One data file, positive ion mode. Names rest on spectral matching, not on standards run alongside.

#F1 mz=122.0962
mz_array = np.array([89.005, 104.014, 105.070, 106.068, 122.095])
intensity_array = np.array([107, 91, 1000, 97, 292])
Ion formula C8H12N+; adduct and structure open. RT 5.0 min.
Assigned peaks: 122.095: C8H12N+ (precursor); 105.070: C8H9+ loss of NH3

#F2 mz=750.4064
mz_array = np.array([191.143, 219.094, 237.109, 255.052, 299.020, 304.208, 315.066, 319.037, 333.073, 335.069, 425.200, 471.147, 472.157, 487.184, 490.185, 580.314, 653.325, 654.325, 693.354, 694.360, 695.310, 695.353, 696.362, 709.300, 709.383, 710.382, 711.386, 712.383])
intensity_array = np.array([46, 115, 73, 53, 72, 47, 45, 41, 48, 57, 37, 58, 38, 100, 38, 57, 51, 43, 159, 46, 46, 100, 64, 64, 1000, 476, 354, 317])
Unknown. RT 9.4 min.

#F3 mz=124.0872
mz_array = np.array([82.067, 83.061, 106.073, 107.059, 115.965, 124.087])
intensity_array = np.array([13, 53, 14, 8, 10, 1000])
Ion formula C6H10N3+; adduct and structure open. RT 8.6 min.
Assigned peaks: 124.087: C6H10N3+ (precursor); 107.059: C6H7N2+ loss of NH3; 83.061: C4H7N2+ loss of C2H3N

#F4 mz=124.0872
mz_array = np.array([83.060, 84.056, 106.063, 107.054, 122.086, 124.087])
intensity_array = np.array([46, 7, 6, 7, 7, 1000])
Ion formula C6H10N3+; adduct and structure open. RT 9.0 min.
Assigned peaks: 124.087: C6H10N3+ (precursor); 84.056: C3H6N3+ loss of C3H4; 83.060: C4H7N2+ loss of C2H3N

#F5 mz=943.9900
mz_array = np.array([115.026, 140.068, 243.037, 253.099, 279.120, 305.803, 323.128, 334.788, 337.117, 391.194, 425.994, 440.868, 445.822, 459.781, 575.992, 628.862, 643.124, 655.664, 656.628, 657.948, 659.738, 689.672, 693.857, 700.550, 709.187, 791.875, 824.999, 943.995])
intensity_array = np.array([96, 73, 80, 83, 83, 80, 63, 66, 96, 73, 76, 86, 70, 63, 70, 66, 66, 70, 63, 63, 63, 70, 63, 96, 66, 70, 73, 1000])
Not annotated. RT 6.0 min.

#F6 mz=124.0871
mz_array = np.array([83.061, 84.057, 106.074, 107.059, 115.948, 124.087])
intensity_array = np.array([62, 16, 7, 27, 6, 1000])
Ion formula C6H10N3+; adduct and structure open. RT 9.7 min.
Assigned peaks: 124.087: C6H10N3+ (precursor); 107.059: C6H7N2+ loss of NH3; 83.061: C4H7N2+ loss of C2H3N

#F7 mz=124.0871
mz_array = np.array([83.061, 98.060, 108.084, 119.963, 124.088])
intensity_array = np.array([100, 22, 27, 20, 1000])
Ion formula C6H10N3+; adduct and structure open. RT 8.1 min.
Assigned peaks: 124.088: C6H10N3+ (precursor); 83.061: C4H7N2+ loss of C2H3N

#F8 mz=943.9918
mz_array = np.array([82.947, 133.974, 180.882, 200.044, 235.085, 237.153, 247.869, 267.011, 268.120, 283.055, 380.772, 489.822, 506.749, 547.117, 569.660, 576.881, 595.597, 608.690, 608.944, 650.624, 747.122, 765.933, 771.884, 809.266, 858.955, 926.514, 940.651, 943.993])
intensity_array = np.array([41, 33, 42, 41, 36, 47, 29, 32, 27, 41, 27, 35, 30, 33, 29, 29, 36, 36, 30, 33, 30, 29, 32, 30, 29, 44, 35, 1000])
No annotation. RT 6.5 min.

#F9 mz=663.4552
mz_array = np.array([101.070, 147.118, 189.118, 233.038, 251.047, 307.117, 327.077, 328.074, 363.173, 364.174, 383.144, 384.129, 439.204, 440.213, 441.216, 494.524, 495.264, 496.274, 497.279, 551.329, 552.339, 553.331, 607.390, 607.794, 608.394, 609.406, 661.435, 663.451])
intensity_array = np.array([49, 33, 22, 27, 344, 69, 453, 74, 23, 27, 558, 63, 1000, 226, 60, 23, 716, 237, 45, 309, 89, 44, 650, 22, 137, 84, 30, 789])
C42H63O4P, [M+H]+: Tris(2,4-di-tert-butylphenyl)phosphate or an isomer (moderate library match). CC(C)(C)c1ccc(OP(=O)(Oc2ccc(C(C)(C)C)cc2C(C)(C)C)Oc2ccc(C(C)(C)C)cc2C(C)(C)C)c(C(C)(C)C)c1. Compound class: Organic acids and derivatives > Organic phosphoric acids and derivatives. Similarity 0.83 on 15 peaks. RT 9.5 min.
Assigned peaks: 663.451: C42H64O4P+ (precursor); 607.390: C38H56O4P+ loss of C4H8; 551.329: C34H48O4P+; 496.274: C30H41O4P+•; 495.264: C30H40O4P+; 440.213: C26H33O4P+•; 439.204: C26H32O4P+

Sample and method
Source given for the study: Homo sapiens
Mass spectrometer: maXis
Study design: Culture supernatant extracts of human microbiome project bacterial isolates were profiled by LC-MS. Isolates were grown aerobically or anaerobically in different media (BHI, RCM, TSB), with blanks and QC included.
Run details: extract: SPE, 100% methanol elution; method: C18 reverse phase, positive ESI, maXis Impact HD; medium: tryptic soy broth; strain: Enterococcus faecalis ERV103; material: culture supernatant; setting: anaerobic
Data set: HMP cultures full set
Accession: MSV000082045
